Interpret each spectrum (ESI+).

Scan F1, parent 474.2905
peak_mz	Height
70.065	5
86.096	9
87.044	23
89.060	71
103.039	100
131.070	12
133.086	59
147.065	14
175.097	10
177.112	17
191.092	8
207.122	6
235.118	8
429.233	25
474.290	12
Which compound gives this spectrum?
C20H44NO11+; most likely C20H40O11 as [M+NH4]+. No structure assigned. tR 160 s.
Structure candidates for C20H40O11 [M+NH4]+, most likely first: CCOC(=O)COCCOCCOCCOCCOCCOCCOCCOCCO (in silico) (19%); something else (81%)
Assigned peaks: 474.290 = C20H44NO11+ precursor; 429.233 = C18H37O11+ loss of C2H7N; 235.118 = C10H19O6+; 207.122 = C9H19O5+; 191.092 = C8H15O5+; 177.112 = C8H17O4+; 175.097 = C8H15O4+; 147.065 = C6H11O4+; 133.086 = C6H13O3+; 131.070 = C6H11O3+; 103.039 = C4H7O3+; 89.060 = C4H9O2+; 87.044 = C4H7O2+

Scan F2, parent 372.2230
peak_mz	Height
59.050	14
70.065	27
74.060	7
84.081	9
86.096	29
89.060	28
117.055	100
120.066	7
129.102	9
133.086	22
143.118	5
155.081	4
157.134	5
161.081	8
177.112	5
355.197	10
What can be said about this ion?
Ion formula C15H34NO9+; adduct and structure open. Likely class: Carboxylic acids and derivatives. tR 162 s.
Assigned peaks: 355.197 = C15H31O9+ loss of NH3; 177.112 = C8H17O4+; 161.081 = C7H13O4+; 133.086 = C6H13O3+; 117.055 = C5H9O3+; 89.060 = C4H9O2+; 59.050 = C3H7O+

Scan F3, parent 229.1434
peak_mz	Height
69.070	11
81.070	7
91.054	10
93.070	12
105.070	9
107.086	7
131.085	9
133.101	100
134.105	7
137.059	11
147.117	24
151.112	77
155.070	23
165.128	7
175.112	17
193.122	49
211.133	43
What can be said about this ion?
C12H21O4+; most likely C12H20O4 as [M+H]+. No structure assigned. tR 162 s.
Structure candidates for C12H20O4 [M+H]+, most likely first: 11-hydroxy-9,10-dihydrojasmonic acid, CC(O)CCCC1C(=O)CCC1CC(=O)O (9%); 12-hydroxy-9,10-dihydrojasmonic acid, O=C(O)CC1CCC(=O)C1CCCCCO (6%); CCC(O)CCC1C(=O)CCC1CC(=O)O (in silico) (3%); something else (82%)
Assigned peaks: 211.133 = C12H19O3+ loss of H2O; 193.122 = C12H17O2+ loss of 2 H2O; 175.112 = C12H15O+ loss of 3 H2O; 165.128 = C11H17O+ loss of CH2O2 + H2O; 155.070 = C8H11O3+ loss of C4H10O; 151.112 = C10H15O+ loss of C2H6O3; 147.117 = C11H15+ loss of CH6O4; 133.101 = C10H13+ loss of C2H8O4; 131.085 = C10H11+ loss of C2H10O4; 107.086 = C8H11+; 105.070 = C8H9+; 93.070 = C7H9+; 91.054 = C7H7+; 81.070 = C6H9+; 69.070 = C5H9+

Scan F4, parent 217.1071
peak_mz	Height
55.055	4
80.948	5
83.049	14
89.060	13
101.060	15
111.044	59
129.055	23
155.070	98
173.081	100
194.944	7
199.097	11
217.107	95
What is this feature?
Ion formula C10H17O5+; adduct and structure open. tR 162 s.
Assigned peaks: 217.107 = C10H17O5+ precursor; 199.097 = C10H15O4+ loss of H2O; 173.081 = C8H13O4+ loss of C2H4O; 155.070 = C8H11O3+ loss of C2H6O2; 129.055 = C6H9O3+ loss of C4H8O2; 111.044 = C6H7O2+; 101.060 = C5H9O2+; 89.060 = C4H9O2+; 83.049 = C5H7O+; 55.055 = C4H7+

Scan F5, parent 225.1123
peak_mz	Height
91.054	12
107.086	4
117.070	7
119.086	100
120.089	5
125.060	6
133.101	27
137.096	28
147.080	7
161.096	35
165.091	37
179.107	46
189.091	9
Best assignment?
C12H17O4+; most likely C12H16O4 as [M+H]+. No structure assigned. tR 163 s.
Assigned peaks: 189.091 = C12H13O2+ loss of 2 H2O; 179.107 = C11H15O2+ loss of CH2O2; 165.091 = C10H13O2+ loss of C2H4O2; 161.096 = C11H13O+ loss of CH2O2 + H2O; 147.080 = C10H11O+ loss of C2H6O3; 137.096 = C9H13O+ loss of C3H4O3; 133.101 = C10H13+ loss of C2H4O4; 125.060 = C7H9O2+; 119.086 = C9H11+; 117.070 = C9H9+; 107.086 = C8H11+; 91.054 = C7H7+

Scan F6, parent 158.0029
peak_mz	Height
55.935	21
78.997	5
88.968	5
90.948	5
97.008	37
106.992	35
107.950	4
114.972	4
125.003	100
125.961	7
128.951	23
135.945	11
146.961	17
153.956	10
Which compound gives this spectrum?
No annotation. tR 163 s.

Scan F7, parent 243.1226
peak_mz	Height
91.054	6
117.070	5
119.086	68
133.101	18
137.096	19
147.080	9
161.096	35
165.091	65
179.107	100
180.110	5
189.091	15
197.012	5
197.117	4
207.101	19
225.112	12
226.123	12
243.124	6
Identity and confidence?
C12H19O5+; most likely C12H18O5 as [M+H]+. No structure assigned. tR 163 s.
Assigned peaks: 243.124 = C12H19O5+ precursor; 225.112 = C12H17O4+ loss of H2O; 207.101 = C12H15O3+ loss of 2 H2O; 197.117 = C11H17O3+ loss of CH2O2; 189.091 = C12H13O2+ loss of 3 H2O; 179.107 = C11H15O2+ loss of CH2O2 + H2O; 165.091 = C10H13O2+ loss of C2H6O3; 161.096 = C11H13O+ loss of CH6O4; 147.080 = C10H11O+ loss of C2H8O4; 137.096 = C9H13O+; 133.101 = C10H13+; 119.086 = C9H11+; 117.070 = C9H9+; 91.054 = C7H7+

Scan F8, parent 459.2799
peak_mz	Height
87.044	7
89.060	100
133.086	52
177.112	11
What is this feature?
Best structure, with high confidence: decaethylene glycol, OCCOCCOCCOCCOCCOCCOCCOCCOCCOCCO (C20H42O11, [M+H]+). tR 166 s.
Structure candidates for C20H42O11 [M+H]+, most likely first: decaethylene glycol, OCCOCCOCCOCCOCCOCCOCCOCCOCCOCCO (91%); something else (9%)
Assigned peaks: 177.112 = C8H17O4+ (*CCOCCOCCOCCO); 133.086 = C6H13O3+ (*CCOCCOCCO); 89.060 = C4H9O2+ (*CCOCCO); 87.044 = C4H7O2+

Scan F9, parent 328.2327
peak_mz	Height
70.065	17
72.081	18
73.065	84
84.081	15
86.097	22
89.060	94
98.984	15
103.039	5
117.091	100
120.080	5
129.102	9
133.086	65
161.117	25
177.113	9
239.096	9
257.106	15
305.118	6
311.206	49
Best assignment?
Ion formula C14H34NO7+; adduct and structure open. Likely class: Organooxygen compounds. tR 168 s.
Assigned peaks: 311.206 = C14H31O7+ loss of NH3; 177.113 = C8H17O4+; 161.117 = C8H17O3+; 133.086 = C6H13O3+; 117.091 = C6H13O2+; 103.039 = C4H7O3+; 89.060 = C4H9O2+; 73.065 = C4H9O+

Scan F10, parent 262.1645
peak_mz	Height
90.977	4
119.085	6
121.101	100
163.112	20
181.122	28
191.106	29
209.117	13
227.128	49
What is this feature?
C12H24NO5+; most likely C12H20O5 as [M+NH4]+. No structure assigned. tR 168 s.
Assigned peaks: 227.128 = C12H19O4+ loss of H2O + NH3; 209.117 = C12H17O3+ loss of 2 H2O + NH3; 191.106 = C12H15O2+ loss of H9NO3; 181.122 = C11H17O2+ loss of CH7NO3; 163.112 = C11H15O+ loss of CH9NO4; 121.101 = C9H13+; 119.085 = C9H11+

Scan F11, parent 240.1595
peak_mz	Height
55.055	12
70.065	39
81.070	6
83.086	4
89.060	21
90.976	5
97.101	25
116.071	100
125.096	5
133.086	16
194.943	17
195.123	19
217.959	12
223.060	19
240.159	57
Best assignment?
Ion formula C13H22NO3+; adduct and structure open. tR 169 s.
Assigned peaks: 240.159 = C13H22NO3+ precursor; 125.096 = C8H13O+; 116.071 = C5H10NO2+; 97.101 = C7H13+; 83.086 = C6H11+; 81.070 = C6H9+; 70.065 = C4H8N+; 55.055 = C4H7+

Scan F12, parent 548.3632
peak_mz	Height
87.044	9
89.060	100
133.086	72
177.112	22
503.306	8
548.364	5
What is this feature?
C24H54NO12+; most likely C24H50O12 as [M+NH4]+. No structure assigned. Likely class: Organooxygen compounds. tR 173 s.
Structure candidates for C24H50O12 [M+NH4]+, most likely first: CCOCCOCCOCCOCCOCCOCCOCCOCCOCCOCCOCCO (in silico) (13%); something else (87%)
Assigned peaks: 548.364 = C24H54NO12+ precursor; 503.306 = C22H47O12+ loss of C2H7N; 177.112 = C8H17O4+; 133.086 = C6H13O3+; 89.060 = C4H9O2+; 87.044 = C4H7O2+

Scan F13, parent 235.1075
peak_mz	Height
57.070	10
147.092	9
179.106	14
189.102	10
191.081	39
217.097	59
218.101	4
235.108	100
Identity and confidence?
Ion formula C12H15N2O3+; adduct and structure open. tR 174 s.
Assigned peaks: 235.108 = C12H15N2O3+ precursor; 217.097 = C12H13N2O2+ loss of H2O; 191.081 = C10H11N2O2+ loss of C2H4O; 189.102 = C11H13N2O+ loss of CH2O2; 179.106 = C11H15O2+ loss of CN2O; 147.092 = C9H11N2+ loss of C3H4O3; 57.070 = C4H9+

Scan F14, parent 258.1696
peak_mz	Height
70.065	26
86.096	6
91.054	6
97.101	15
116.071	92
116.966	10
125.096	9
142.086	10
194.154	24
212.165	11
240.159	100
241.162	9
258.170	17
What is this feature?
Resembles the [M+H]+ spectrum of 3-hydroxyundecanoyl proline (CCCCCCCCC(O)CC(=O)N1CCCC1C(=O)O, m/z 300.2169); the precursor differs by -C3H6. (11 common, 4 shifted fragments) That gives C13H23NO4 ([M+H]+). Probably C3H6 fewer (shorter chain); the site is not known. The link is tentative. tR 174 s.
Assigned peaks: 258.170 = C13H24NO4+ precursor; 240.159 = C13H22NO3+ loss of H2O; 212.165 = C12H22NO2+ loss of CH2O2; 194.154 = C12H20NO+ loss of CH2O2 + H2O; 125.096 = C8H13O+; 116.071 = C5H10NO2+; 97.101 = C7H13+; 70.065 = C4H8N+

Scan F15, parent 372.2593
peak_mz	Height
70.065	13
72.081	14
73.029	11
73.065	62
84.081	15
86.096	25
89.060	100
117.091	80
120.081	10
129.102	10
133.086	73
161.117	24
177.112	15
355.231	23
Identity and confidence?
Ion formula C16H38NO8+; adduct and structure open. Likely class: Organooxygen compounds. tR 178 s.
Assigned peaks: 177.112 = C8H17O4+; 161.117 = C8H17O3+; 133.086 = C6H13O3+; 117.091 = C6H13O2+; 89.060 = C4H9O2+; 73.065 = C4H9O+; 73.029 = C3H5O2+

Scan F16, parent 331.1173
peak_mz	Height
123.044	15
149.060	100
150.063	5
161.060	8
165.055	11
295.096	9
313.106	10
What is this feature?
C18H19O6+; most likely C18H18O6 as [M+H]+. No structure assigned. tR 179 s.
Structure candidates for C18H18O6 [M+H]+, most likely first: 3,4-bis[(3,4-dihydroxyphenyl)methyl]oxolan-2-one, O=C1OCC(Cc2ccc(O)c(O)c2)C1Cc1ccc(O)c(O)c1 (13%); O=C1OCC(Cc2cc(O)cc(O)c2)C1Cc1cc(O)cc(O)c1 (in silico) (6%); something else (81%)
Assigned peaks: 313.106 = C18H17O5+ loss of H2O; 295.096 = C18H15O4+ loss of 2 H2O; 165.055 = C9H9O3+; 161.060 = C10H9O2+; 149.060 = C9H9O2+; 123.044 = C7H7O2+

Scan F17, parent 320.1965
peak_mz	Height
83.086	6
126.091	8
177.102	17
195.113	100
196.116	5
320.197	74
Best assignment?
Best ion formula, uncertain: C17H26N3O3+. This ion alone may not settle the call. tR 183 s.
Assigned peaks: 320.197 = C17H26N3O3+ precursor; 195.113 = C10H15N2O2+; 177.102 = C10H13N2O+; 126.091 = C7H12NO+; 83.086 = C6H11+

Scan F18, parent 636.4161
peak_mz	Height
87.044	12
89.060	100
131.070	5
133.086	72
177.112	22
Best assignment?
C28H62NO14+; most likely C28H58O14 as [M+NH4]+. No structure assigned. tR 184 s.
Structure candidates for C28H58O14 [M+NH4]+, most likely first: CCOCCOCCOCCOCCOCCOCCOCCOCCOCCOCCOCCOCCOCCO (19%); OCCOCCOCCOCCOCCOCCOCCCCOCCOCCOCCOCCOCCOCCO (in silico) (13%); something else (68%)
Assigned peaks: 177.112 = C8H17O4+; 133.086 = C6H13O3+; 131.070 = C6H11O3+; 89.060 = C4H9O2+; 87.044 = C4H7O2+

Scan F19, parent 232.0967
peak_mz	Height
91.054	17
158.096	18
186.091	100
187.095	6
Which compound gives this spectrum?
C13H14NO3+; most likely C13H13NO3 as [M+H]+. No structure assigned. tR 195 s.
Assigned peaks: 186.091 = C12H12NO+ loss of CH2O2; 158.096 = C11H12N+ loss of C2H2O3; 91.054 = C7H7+

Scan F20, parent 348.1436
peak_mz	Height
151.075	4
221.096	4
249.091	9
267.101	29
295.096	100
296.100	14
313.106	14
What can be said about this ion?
C18H22NO6+; most likely C18H18O6 as [M+NH4]+. No structure assigned. tR 207 s.
Assigned peaks: 295.096 = C18H15O4+ loss of 2 H2O + NH3; 267.101 = C17H15O3+ loss of CH7NO3; 249.091 = C17H13O2+ loss of CH9NO4; 221.096 = C16H13O+; 151.075 = C9H11O2+

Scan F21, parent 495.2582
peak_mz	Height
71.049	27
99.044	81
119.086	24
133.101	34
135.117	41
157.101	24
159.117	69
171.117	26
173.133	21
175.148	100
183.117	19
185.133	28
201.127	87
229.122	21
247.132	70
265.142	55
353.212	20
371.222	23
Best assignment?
Ion formula C26H39O9+; adduct and structure open. tR 221 s.
Assigned peaks: 371.222 = C23H31O4+; 353.212 = C23H29O3+; 265.142 = C15H21O4+; 247.132 = C15H19O3+; 229.122 = C15H17O2+; 201.127 = C14H17O+; 185.133 = C14H17+; 183.117 = C14H15+; 175.148 = C13H19+; 173.133 = C13H17+; 171.117 = C13H15+; 159.117 = C12H15+; 157.101 = C12H13+; 135.117 = C10H15+; 133.101 = C10H13+; 119.086 = C9H11+; 99.044 = C5H7O2+; 71.049 = C4H7O+

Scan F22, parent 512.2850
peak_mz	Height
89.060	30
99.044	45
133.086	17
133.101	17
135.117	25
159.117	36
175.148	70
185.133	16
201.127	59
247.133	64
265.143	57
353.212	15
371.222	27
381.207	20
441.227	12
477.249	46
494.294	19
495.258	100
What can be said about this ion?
Best ion formula, uncertain: C26H42NO9+. This ion alone may not settle the call. tR 221 s.
Assigned peaks: 495.258 = C26H39O9+ loss of NH3; 477.249 = C26H37O8+ loss of H2O + NH3; 441.227 = C26H33O6+ loss of H9NO3; 381.207 = C24H29O4+; 371.222 = C23H31O4+; 353.212 = C23H29O3+; 265.143 = C15H21O4+; 247.133 = C15H19O3+; 201.127 = C14H17O+; 185.133 = C14H17+; 175.148 = C13H19+; 159.117 = C12H15+; 135.117 = C10H15+; 133.101 = C10H13+; 133.086 = C6H13O3+; 99.044 = C5H7O2+; 89.060 = C4H9O2+

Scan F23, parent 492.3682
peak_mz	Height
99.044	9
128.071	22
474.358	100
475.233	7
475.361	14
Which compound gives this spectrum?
C29H50NO5+; most likely C29H49NO5 as [M+H]+. No structure assigned. tR 224 s.
Assigned peaks: 474.358 = C29H48NO4+ loss of H2O; 128.071 = C6H10NO2+; 99.044 = C5H7O2+

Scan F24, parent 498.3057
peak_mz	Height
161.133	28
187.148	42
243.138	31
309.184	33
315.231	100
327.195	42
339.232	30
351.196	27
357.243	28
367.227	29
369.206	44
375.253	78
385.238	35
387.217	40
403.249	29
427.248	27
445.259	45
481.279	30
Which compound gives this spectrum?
Ion formula C26H44NO8+; adduct and structure open. tR 233 s.
Assigned peaks: 481.279 = C26H41O8+ loss of NH3; 445.259 = C26H37O6+ loss of 2 H2O + NH3; 427.248 = C26H35O5+ loss of H9NO3; 403.249 = C24H35O5+ loss of C2H9NO3; 387.217 = C23H31O5+; 385.238 = C24H33O4+; 375.253 = C23H35O4+; 369.206 = C23H29O4+; 367.227 = C24H31O3+; 357.243 = C23H33O3+; 351.196 = C23H27O3+; 339.232 = C23H31O2+; 315.231 = C21H31O2+; 243.138 = C16H19O2+; 187.148 = C14H19+; 161.133 = C12H17+

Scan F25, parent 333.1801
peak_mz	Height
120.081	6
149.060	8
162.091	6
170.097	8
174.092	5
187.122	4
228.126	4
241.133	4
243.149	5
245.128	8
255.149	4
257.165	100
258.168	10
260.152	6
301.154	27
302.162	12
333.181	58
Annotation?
C18H25N2O4+; most likely C18H24N2O4 as [M+H]+. No structure assigned. tR 233 s.
Assigned peaks: 333.181 = C18H25N2O4+ precursor; 302.162 = C17H22N2O3+•; 301.154 = C17H21N2O3+ loss of CH4O; 257.165 = C16H21N2O+ loss of C2H4O3; 255.149 = C16H19N2O+ loss of C2H6O3; 245.128 = C14H17N2O2+ loss of C4H8O2; 243.149 = C15H19N2O+ loss of C3H6O3; 241.133 = C15H17N2O+ loss of C3H8O3; 187.122 = C12H15N2+; 174.092 = C11H12NO+; 170.097 = C12H12N+; 162.091 = C10H12NO+; 149.060 = C9H9O2+; 120.081 = C8H10N+

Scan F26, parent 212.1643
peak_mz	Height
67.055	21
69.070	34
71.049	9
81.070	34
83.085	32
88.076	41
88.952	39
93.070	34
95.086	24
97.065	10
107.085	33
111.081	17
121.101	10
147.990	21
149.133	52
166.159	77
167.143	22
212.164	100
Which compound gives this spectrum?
Ion formula C12H22NO2+; adduct and structure open. tR 240 s.
Assigned peaks: 212.164 = C12H22NO2+ precursor; 167.143 = C11H19O+ loss of CH3NO; 166.159 = C11H20N+ loss of CH2O2; 149.133 = C11H17+ loss of CH5NO2; 121.101 = C9H13+ loss of C3H9NO2; 111.081 = C7H11O+; 107.085 = C8H11+; 97.065 = C6H9O+; 95.086 = C7H11+; 93.070 = C7H9+; 88.076 = C4H10NO+; 83.085 = C6H11+; 81.070 = C6H9+; 71.049 = C4H7O+; 69.070 = C5H9+; 67.055 = C5H7+

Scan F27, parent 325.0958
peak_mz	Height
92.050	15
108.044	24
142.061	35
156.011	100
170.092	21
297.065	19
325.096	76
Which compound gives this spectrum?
C13H17N4O4S+; most likely C13H16N4O4S as [M+H]+. No structure assigned. Likely class: Benzene and substituted derivatives. tR 245 s.
Structure candidates for C13H16N4O4S [M+H]+, most likely first: CCOc1nc(NS(=O)(=O)c2ccc(N)cc2)cc(OC)n1 (in silico) (9%); CCOc1cc(NS(=O)(=O)c2ccc(N)cc2)nc(OC)n1 (in silico) (5%); CCOc1cc(OC)nc(NS(=O)(=O)c2ccc(N)cc2)n1 (in silico) (3%); something else (83%)
Assigned peaks: 325.096 = C13H17N4O4S+ precursor; 297.065 = C11H13N4O4S+ loss of C2H4; 170.092 = C7H12N3O2+; 156.011 = C6H6NO2S+; 142.061 = C5H8N3O2+; 108.044 = C6H6NO+; 92.050 = C6H6N+

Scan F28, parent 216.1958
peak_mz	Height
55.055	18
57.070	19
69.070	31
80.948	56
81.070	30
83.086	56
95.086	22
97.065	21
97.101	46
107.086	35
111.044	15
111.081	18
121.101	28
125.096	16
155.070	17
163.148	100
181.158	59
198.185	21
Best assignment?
Ion formula C12H26NO2+; adduct and structure open. tR 245 s.
Structure candidates for C12H25NO2 [M+H]+, most likely first: 12-hydroxydodecanamide, NC(=O)CCCCCCCCCCCO (15%); 3-hydroxydodecanamide, CCCCCCCCCC(O)CC(N)=O (7%); something else (78%)
Assigned peaks: 198.185 = C12H24NO+ loss of H2O; 181.158 = C12H21O+ loss of H2O + NH3; 163.148 = C12H19+ loss of 2 H2O + NH3; 121.101 = C9H13+ loss of C3H13NO2; 111.081 = C7H11O+; 107.086 = C8H11+; 97.101 = C7H13+; 97.065 = C6H9O+; 95.086 = C7H11+; 83.086 = C6H11+; 81.070 = C6H9+; 69.070 = C5H9+; 57.070 = C4H9+; 55.055 = C4H7+

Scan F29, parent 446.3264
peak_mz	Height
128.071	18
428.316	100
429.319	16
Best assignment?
Ion formula C27H44NO4+; adduct and structure open. tR 246 s.
Assigned peaks: 428.316 = C27H42NO3+ loss of H2O; 128.071 = C6H10NO2+

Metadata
Sample origin: Homo sapiens
Acquired on: Q Exactive
Study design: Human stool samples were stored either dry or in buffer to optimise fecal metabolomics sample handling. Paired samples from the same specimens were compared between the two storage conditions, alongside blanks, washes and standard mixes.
Sample: material: stool; method: C18 RP UHPLC positive, Q Exactive; treatment: stored in buffer
Dataset: Neurogerm Core buffer-stored samples.
Accession: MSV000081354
